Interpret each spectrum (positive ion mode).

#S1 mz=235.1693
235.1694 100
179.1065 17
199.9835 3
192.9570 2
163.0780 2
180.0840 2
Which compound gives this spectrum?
Likely formula C15H22O2 ([M+H]+, ion C15H23O2+). Retention time: 6.0 min.

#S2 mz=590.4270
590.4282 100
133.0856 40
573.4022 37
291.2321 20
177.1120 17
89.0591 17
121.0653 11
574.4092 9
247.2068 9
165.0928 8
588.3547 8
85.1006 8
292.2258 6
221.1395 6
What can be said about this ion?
Likely formula C31H56O9 ([M+NH4]+, ion C31H60NO9+). Retention time: 6.4 min.
Candidates for C31H56O9 [M+NH4]+, with the chance of each: CCCCCCCCCc1ccc(OCCOCCOCCOCCOCCOCCOCCOCCO)cc1 42%; CCCCCCC(C)(C)c1ccc(OCCOCCOCCOCCOCCOCCOCCOCCO)cc1 14%; CCC(C)CCC(CC)c1ccc(OCCOCCOCCOCCOCCOCCOCCOCCO)cc1 5%; CCCCCCCCCc1ccccc1OCCOCCOCCOCCOCCOCCOCCOCCO 3%; not listed 36%

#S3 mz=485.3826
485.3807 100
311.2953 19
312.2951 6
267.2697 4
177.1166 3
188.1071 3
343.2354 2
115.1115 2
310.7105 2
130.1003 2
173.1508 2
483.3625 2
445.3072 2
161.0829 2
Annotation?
Ion formula C28H53O6+; adduct and structure open. Retention time: 8.0 min.

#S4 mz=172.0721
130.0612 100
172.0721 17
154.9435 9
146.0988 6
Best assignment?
Likely formula C6H9N3O3 ([M+H]+, ion C6H10N3O3+). Retention time: 9.2 min.

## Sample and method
Sample origin: Homo sapiens
Acquired on: maXis
Study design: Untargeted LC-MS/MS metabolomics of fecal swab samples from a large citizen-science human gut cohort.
Clinical group: unhealthy (not otherwise specified)
Material: feces
Extract: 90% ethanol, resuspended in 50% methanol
Dataset: AmericanGut3K dataset
Keywords: Fecal
Repository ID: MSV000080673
